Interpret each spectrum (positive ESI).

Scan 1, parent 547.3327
547.332:999 (C24H51O13+ (precursor))
503.305:59 (C22H47O12+ (loss of C2H4O))
459.283:43
441.273:21
415.254:26
397.245:30
353.216:53 (C16H33O8+)
327.202:28
309.190:64 (C14H29O7+)
283.175:34
265.164:102 (C12H25O6+)
221.138:188 (C10H21O5+)
219.123:21
178.115:50
177.112:513
175.097:56 (C8H15O4+)
134.089:60
133.086:895
131.070:42 (C6H11O3+)
90.062:23
89.060:637 (C4H9O2+)
87.045:44 (C4H7O2+)
Best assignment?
Ion formula C24H51O13+; adduct and structure open. tR 3.1 min.

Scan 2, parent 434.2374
376.017:47
357.194:92
298.171:147
297.171:999 (C19H23NO2+•)
283.262:60 (C18H35O2+)
265.075:62
237.148:369 (C14H21O3+)
225.193:56
212.779:47
199.096:49 (C10H15O4+)
195.135:56
193.082:49
183.104:62
178.132:271
177.127:890 (C12H17O+)
177.105:105
160.120:47
159.116:172 (C12H15+)
157.098:72
149.132:96 (C11H17+)
145.101:51 (C11H13+)
135.117:129 (C10H15+)
119.084:159
118.068:45
117.071:74
99.080:47 (C6H11O+)
95.052:221
91.056:190
Identity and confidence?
Ion formula C20H36NO9+; adduct and structure open. Likely class: Carboxylic acids and derivatives. tR 4.7 min.

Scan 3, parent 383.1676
383.168:999 (C17H28NaO8+ (precursor))
381.232:14
381.186:72
352.364:7
347.212:6
339.126:8
335.163:7
325.130:8
324.201:7
324.144:17
323.146:126 (C15H24NaO6+ (loss of C2H4O2))
321.163:30
311.750:9
301.167:9
284.114:7
281.173:8
279.154:7 (C14H24NaO4+)
265.223:7
263.128:34 (C15H19O4+)
259.134:9 (C16H19O3+)
239.150:7 (C10H23O6+)
179.122:8
177.120:7
121.101:114 (C9H13+)
93.070:48 (C7H9+)
83.012:7 (C4H3O2+)
81.072:14
79.055:20 (C6H7+)
What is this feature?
C17H28NaO8+; most likely C17H28O8 as [M+Na]+. No structure assigned. Likely class: Carboxylic acids and derivatives. tR 4.7 min.
Candidates for C17H28O8 [M+Na]+, with the chance of each: 4,6,8-triacetyloxynonan-2-yl acetate, CC(=O)OC(C)CC(CC(CC(C)OC(C)=O)OC(C)=O)OC(C)=O: 0.30; [5-acetyloxy-3,3-bis(2-acetyloxyethyl)pentyl] acetate, CC(=O)OCCC(CCOC(C)=O)(CCOC(C)=O)CCOC(C)=O: 0.20; [(2R,3R,4R,5S)-3,4,5-triacetyloxynonan-2-yl] acetate, CCCCC(OC(C)=O)C(OC(C)=O)C(OC(C)=O)C(C)OC(C)=O: 0.07; [(2S,3S,4R)-2,3,4-triacetyloxynonyl] acetate, CCCCCC(OC(C)=O)C(OC(C)=O)C(COC(C)=O)OC(C)=O: 0.04; something else: 0.39

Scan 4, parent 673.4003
673.396:146 (C31H61O15+ (precursor))
659.035:42
656.389:78
655.390:185 (C31H59O14+ (loss of H2O))
629.377:36
626.404:36
611.355:36
595.244:39
523.313:35
497.189:46
480.282:47
391.232:65 (C19H35O8+)
347.204:115 (C17H31O7+)
329.176:42 (C20H25O4+)
309.188:44 (C14H29O7+)
303.178:183 (C15H27O6+)
260.154:64
259.153:141 (C13H23O5+)
241.146:50
221.138:172 (C10H21O5+)
216.131:266
215.128:999 (C11H19O4+)
197.115:36
177.111:105
171.099:125
133.092:108
125.095:88 (C8H13O+)
89.060:161 (C4H9O2+)
What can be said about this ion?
C31H61O15+; most likely C31H60O15 as [M+H]+. No structure assigned. tR 4.1 min.
Candidates for C31H60O15 [M+H]+, with the chance of each: O=C(O)CCCCCCCC(=O)OCCOCCOCCOCCOCCOCCOCCOCCOCCOCCOCCO (in silico): 0.22; something else: 0.78

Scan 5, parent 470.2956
470.295:184 (C21H44NO10+ (precursor))
467.915:49
454.277:71
453.268:209 (C21H41O10+ (loss of NH3))
436.267:86
435.253:218
303.179:66
265.160:49
259.152:76
221.142:84
216.133:115
215.127:999 (C11H19O4+)
210.117:53
188.102:103
177.113:268
175.094:53
168.109:78
166.090:106
155.100:285
146.093:77
144.074:101
133.086:600
131.072:90
124.083:63
102.068:164
89.059:624 (C4H9O2+)
87.044:104 (C4H7O2+)
80.055:155
Which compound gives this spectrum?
C21H44NO10+; most likely C21H40O10 as [M+NH4]+. No structure assigned. tR 3.9 min.
Candidates for C21H40O10 [M+NH4]+, with the chance of each: O=C(O)CCCCCCCC(=O)OCCOCCOCCOCCOCCOCCO (in silico): 0.17; something else: 0.83

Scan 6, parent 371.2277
371.228:974 (C16H35O9+ (precursor))
327.200:78 (C14H31O8+ (loss of C2H4O))
283.174:82 (C12H27O7+ (loss of C4H8O2))
265.163:51 (C12H25O6+)
239.148:25
221.138:100 (C10H21O5+)
178.114:33
177.112:514
175.096:22
134.089:76
133.086:999
131.070:31
90.063:39
89.060:948 (C4H9O2+)
87.045:25
What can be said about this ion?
Ion formula C16H35O9+; adduct and structure open. Likely class: Organooxygen compounds. tR 2.7 min.

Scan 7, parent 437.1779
437.180:999 (C20H30NaO9+ (precursor))
430.167:11
421.515:10
379.166:15
378.159:34
377.157:198 (C18H26NaO7+ (loss of C2H4O2))
359.168:20
352.389:10
318.140:19
317.136:54
317.083:12 (C11H18NaO9+)
299.150:23
295.163:10
243.157:16
237.138:11
236.136:23
235.133:153 (C14H19O3+)
233.096:9 (C17H13O+)
199.144:11
175.116:35
148.086:10
143.083:15
142.080:14
141.074:10
133.102:40
129.068:12
119.085:16 (C9H11+)
117.068:15
Which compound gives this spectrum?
C20H30NaO9+; most likely C20H30O9 as [M+Na]+. No structure assigned. Likely class: Carboxylic acids and derivatives. tR 4.4 min.
Candidates for C20H30O9 [M+Na]+, with the chance of each: C=C(CCOC(C)=O)CC1CC(OC(C)=O)C(OC(C)=O)C(CCOC(C)=O)O1: 0.11; CC(=O)OC(C)CC(CC(CC1CC2CC(CC(=O)O2)O1)OC(C)=O)OC(C)=O (in silico): 0.09; CC(=O)OC(C)CC(CC(CC1CC(OC(C)=O)C=CO1)OC(C)=O)OC(C)=O (in silico): 0.05; C=CC(CC(COC(C)=O)OC(C)=O)OC(C=C)CC(COC(C)=O)OC(C)=O: 0.04; something else: 0.71

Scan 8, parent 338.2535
321.229:125
195.127:32
172.143:101
171.138:999 (C10H19O2+)
What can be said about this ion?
Ion formula C16H36NO6+; adduct and structure open. This ion alone may not settle the call. tR 5.0 min.

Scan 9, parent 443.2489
443.251:515 (C19H39O11+ (precursor))
438.170:106
429.270:124
416.262:239
415.253:890 (C18H39O10+ (loss of CO))
399.230:182
382.006:103
352.099:115
351.220:115
327.199:170 (C14H31O8+)
283.172:106
267.186:112
265.178:97 (C16H25O3+)
249.135:148
221.138:270 (C10H21O5+)
206.115:118
205.108:763
179.117:100
178.116:191
177.112:899
161.082:121
144.114:94
133.087:999
131.070:179 (C6H11O3+)
117.054:97 (C5H9O3+)
90.065:100
89.059:920 (C4H9O2+)
87.045:197 (C4H7O2+)
Which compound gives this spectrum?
C19H39O11+; most likely C19H38O11 as [M+H]+. No structure assigned. tR 3.1 min.
Candidates for C19H38O11 [M+H]+, with the chance of each: O=C(O)CCOCCOCCOCCOCCOCCOCCOCCOCCO: 0.30; O=COCCOCCOCCOCCOCCOCCOCCOCCOCCO (in silico): 0.11; COC(=O)COCCOCCOCCOCCOCCOCCOCCOCCO: 0.03; something else: 0.56

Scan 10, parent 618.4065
618.407:999 (C28H60NO13+ (precursor))
602.380:67
601.379:257 (C28H57O13+ (loss of NH3))
558.011:113
540.006:335
477.986:119
475.994:77
415.974:88
413.976:69
393.972:198
331.952:90
311.947:65
289.942:87
287.949:83
274.931:95
269.937:100
267.942:65
248.917:79
247.933:120
245.936:125
243.942:62
227.930:91
212.916:75
177.115:136
144.110:65
143.107:922 (C8H15O2+)
133.086:148
89.061:130
Which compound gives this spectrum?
C28H60NO13+; most likely C28H56O13 as [M+NH4]+. No structure assigned. tR 4.5 min.
Candidates for C28H56O13 [M+NH4]+, with the chance of each: CCCCCC(=O)OCCOCCOCCOCCOCCOCCOCCOCCOCCOCCOCCO: 0.50; CCC(C)(C)C(=O)OCCOCCOCCOCCOCCOCCOCCOCCOCCOCCOCCO: 0.10; something else: 0.40

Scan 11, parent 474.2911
474.290:369 (C20H44NO11+ (precursor))
471.237:55
458.283:85
457.266:705 (C20H41O11+ (loss of NH3))
451.172:46
425.028:46
417.236:44
413.242:62
395.238:53
371.238:62
296.888:43
279.081:44
263.144:67
229.100:53 (C18H13+)
222.141:47
219.121:123 (C10H19O5+)
194.114:46
177.111:113
165.067:49
134.086:65
133.082:169
132.069:52
131.071:44
115.077:46
95.083:55
89.060:280 (C4H9O2+)
88.054:58
87.044:999 (C4H7O2+)
What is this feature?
C20H44NO11+; most likely C20H40O11 as [M+NH4]+. No structure assigned. Likely class: Organooxygen compounds. tR 3.2 min.
Candidates for C20H40O11 [M+NH4]+, with the chance of each: CC(=O)OCCOCCOCCOCCOCCOCCOCCOCCOCCO (in silico): 0.20; something else: 0.80

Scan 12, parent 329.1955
329.196:49 (C17H29O6+ (precursor))
269.173:28
209.155:28
167.143:30
150.137:112
149.133:999 (C11H17+)
121.102:70
107.085:213 (C8H11+)
93.070:83 (C7H9+)
81.069:28
79.054:36
Annotation?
C17H29O6+; most likely C17H28O6 as [M+H]+. No structure assigned. Likely class: Carboxylic acids and derivatives. tR 5.3 min.

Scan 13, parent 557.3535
557.348:51 (C26H53O12+ (precursor))
525.286:30
275.183:64 (C14H27O5+)
265.165:56 (C12H25O6+)
243.153:41
222.145:30
221.136:78
199.129:91
190.122:37
188.106:46
177.112:249
175.098:73
166.092:48
155.098:83
146.094:176
145.112:59
144.109:54
143.107:999 (C8H15O2+)
134.087:37
133.086:307
131.071:35
124.082:265
117.088:32
102.068:144
98.095:30
89.060:418 (C4H9O2+)
87.043:85 (C4H7O2+)
80.055:84
Which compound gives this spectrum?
C26H53O12+; most likely C26H52O12 as [M+H]+. No structure assigned. tR 4.5 min.
Candidates for C26H52O12 [M+H]+, with the chance of each: CCCCCC(=O)OCCOCCOCCOCCOCCOCCOCCOCCOCCOCCO: 0.35; something else: 0.65

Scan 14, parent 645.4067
645.410:205 (C30H61O14+ (precursor))
643.324:108
643.263:68
565.276:46
546.844:37
527.254:61
527.224:48
520.327:38
488.125:51
481.262:48
419.263:60
319.182:42
257.113:37
246.180:58
221.064:38
218.136:48
214.149:49
211.134:37
190.119:39
184.113:39
177.114:49
161.135:43
144.109:39
143.107:999 (C8H15O2+)
134.090:37
133.088:174
89.060:135 (C4H9O2+)
87.046:94
Best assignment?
Ion formula C30H61O14+; adduct and structure open. tR 4.5 min.

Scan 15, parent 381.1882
381.189:999 (C18H30NaO7+ (precursor))
379.173:32
362.653:7
323.151:17
322.175:15
321.167:136 (C16H26NaO5+ (loss of C2H4O2))
302.169:8
261.143:10
261.037:6
259.123:10
239.165:9 (C14H23O3+)
234.191:6
204.110:7
201.124:13 (C12H18NaO+)
179.142:15 (C12H19O+)
161.133:53 (C12H17+)
142.082:7
138.101:6
122.105:12
121.100:65 (C9H13+)
119.086:15 (C9H11+)
110.105:7
109.102:6
105.069:12 (C8H9+)
99.985:6
97.067:6
95.054:10
93.070:9 (C7H9+)
Annotation?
C18H30NaO7+; most likely C18H30O7 as [M+Na]+. No structure assigned. tR 4.8 min.

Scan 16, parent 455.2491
441.248:31
415.253:109
371.231:88
327.202:20 (C14H31O8+)
309.189:23 (C14H29O7+)
283.180:41
265.164:37 (C12H25O6+)
239.149:20 (C10H23O6+)
221.138:67 (C10H21O5+)
191.093:23
177.113:599
175.096:22 (C8H15O4+)
133.086:999
131.071:71
117.091:28 (C6H13O2+)
89.060:940 (C4H9O2+)
87.044:76 (C4H7O2+)
Which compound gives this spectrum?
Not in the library, but it fragments like decaethylene glycol (OCCOCCOCCOCCOCCOCCOCCOCCOCCOCCO) offset by -4.0313 = -H4. (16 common, 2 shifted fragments) So [M+H]+ of C20H38O11. Suggests four fewer hydrogens (two more double bonds or rings). The link is tentative. tR 2.9 min.

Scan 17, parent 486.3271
486.326:383 (C22H48NO10+ (precursor))
484.283:25
471.326:25
470.304:71
469.303:417 (C22H45O10+ (loss of NH3))
276.189:24
275.184:28
177.111:76
155.104:21
144.110:114
143.107:999 (C8H15O2+)
133.084:66
89.060:123 (C4H9O2+)
What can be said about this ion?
C22H48NO10+; most likely C22H44O10 as [M+NH4]+. No structure assigned. tR 4.4 min.
Candidates for C22H44O10 [M+NH4]+, with the chance of each: CCCCCC(=O)OCCOCCOCCOCCOCCOCCOCCOCCO: 0.45; something else: 0.55

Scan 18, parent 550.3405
550.342:118
548.336:589
548.293:157
547.333:769
547.258:25
531.267:45
504.310:33
503.309:57
495.243:29
459.280:47 (C20H43O11+ (loss of C3H9NO2))
398.250:26
397.246:31
371.223:33
353.220:38
310.196:25
309.189:60
266.161:30
265.164:84 (C12H25O6+)
222.141:52
221.137:215 (C10H21O5+)
178.117:82
177.112:529
175.095:55 (C8H15O4+)
134.089:75
133.086:999
90.064:38
89.060:786 (C4H9O2+)
87.043:77 (C4H7O2+)
What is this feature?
C23H52NO13+; most likely C23H48O13 as [M+NH4]+. No structure assigned. Likely class: Organooxygen compounds. tR 3.0 min.
Candidates for C23H48O13 [M+NH4]+, with the chance of each: OCCOCCOCCOCCOCCOCCOCCOCCOCCOCCOCCOCO (in silico): 0.06; OCCOCCOCCOCCOCCOCCOCCOCCOCCOCCOCC(O)CO (in silico): 0.05; something else: 0.89

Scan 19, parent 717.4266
717.424:342 (C33H65O16+ (precursor))
702.344:38
700.416:64
699.414:272 (C33H63O15+ (loss of H2O))
636.404:37
623.240:35
505.297:56
479.288:82
397.248:45
392.230:46
391.238:49
373.228:41
348.200:42
347.208:65 (C17H31O7+)
303.182:144
287.180:38
259.153:252 (C13H23O5+)
221.139:61 (C10H21O5+)
216.130:115
215.128:999 (C11H19O4+)
197.118:69
185.123:63
177.113:116
171.100:35
133.086:106
132.071:35
123.115:51
89.060:76 (C4H9O2+)
Best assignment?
C33H65O16+; most likely C33H64O16 as [M+H]+. No structure assigned. tR 4.1 min.
Candidates for C33H64O16 [M+H]+, with the chance of each: O=C(O)CCCCCCCC(=O)OCCOCCOCCOCCOCCOCCOCCOCCOCCOCCOCCOCCO (in silico): 0.21; something else: 0.79

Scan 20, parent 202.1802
202.180:999 (C11H24NO2+ (precursor))
188.029:8
184.170:76 (C11H22NO+ (loss of H2O))
179.040:9
175.186:21
174.186:259 (C10H24NO+ (loss of CO))
156.175:14 (C10H22N+ (loss of CH2O2))
156.140:12
153.961:14
150.975:11
90.056:24
85.102:11 (C6H13+)
What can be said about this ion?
C11H24NO2+; most likely C11H23NO2 as [M+H]+. No structure assigned. tR 4.5 min.
Candidates for C11H23NO2 [M+H]+, with the chance of each: CCCCCCCCN(C=O)CCO (in silico): 0.18; something else: 0.82

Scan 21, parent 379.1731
379.173:999 (C18H28NaO7+ (precursor))
354.100:23
321.164:40
320.148:27
319.150:205 (C16H24NaO5+ (loss of C2H4O2))
302.170:55
301.164:417 (C15H25O6+ (loss of C3H3NaO))
300.185:27
259.130:36 (C14H20NaO3+)
242.147:68
241.140:103 (C11H22NaO4+)
238.157:62 (C14H22O3+•)
237.148:235 (C14H21O3+)
199.127:22
195.138:37 (C12H19O2+)
181.119:25 (C9H18NaO2+)
177.128:141 (C12H17O+)
167.109:30
148.084:26
144.087:28
135.117:29 (C10H15+)
131.089:22
122.104:81
121.101:584 (C9H13+)
121.066:34
119.086:25 (C9H11+)
93.070:152 (C7H9+)
79.056:126
Which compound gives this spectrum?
C18H28NaO7+; most likely C18H28O7 as [M+Na]+. No structure assigned. Likely class: Carboxylic acids and derivatives. tR 4.7 min.

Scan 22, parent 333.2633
298.242:39
297.241:254 (C18H33O3+ (loss of 2 H2O))
280.237:123
279.232:999 (C18H31O2+ (loss of 3 H2O))
261.220:57 (C18H29O+ (loss of H8O4))
251.235:37
243.209:38
227.203:41
203.127:105 (C10H19O4+)
201.147:115
199.137:35
187.135:90
183.138:101 (C11H19O2+)
181.124:40
169.121:48 (C10H17O2+)
167.142:36
153.127:56 (C10H17O+)
139.111:90 (C9H15O+)
135.119:72
133.105:39
127.111:132 (C8H15O+)
123.117:51 (C9H15+)
113.096:79 (C7H13O+)
107.085:39
97.102:75
95.088:94
85.102:43
81.070:70 (C6H9+)
What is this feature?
C18H37O5+; most likely C18H36O5 as [M+H]+. No structure assigned. tR 4.9 min.
Candidates for C18H36O5 [M+H]+, with the chance of each: 10,11,12-trihydroxyoctadecanoic acid, CCCCCCC(O)C(O)C(O)CCCCCCCCC(=O)O: 0.09; 9,11,12-trihydroxyoctadecanoic acid, CCCCCCC(O)C(O)CC(O)CCCCCCCC(=O)O: 0.04; 9,10,12-trihydroxyoctadecanoic acid, CCCCCCC(O)CC(O)C(O)CCCCCCCC(=O)O: 0.04; Isophloionolic acid, O=C(O)CCCCCCCC(O)C(O)CCCCCCCCO: 0.03; something else: 0.80

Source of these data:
Species: Homo sapiens
Acquired on: maXis
Study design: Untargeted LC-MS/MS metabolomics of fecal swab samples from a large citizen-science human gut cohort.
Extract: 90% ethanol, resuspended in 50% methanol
Clinical group: unhealthy (not otherwise specified)
Material: feces
Dataset: AmericanGut3K dataset
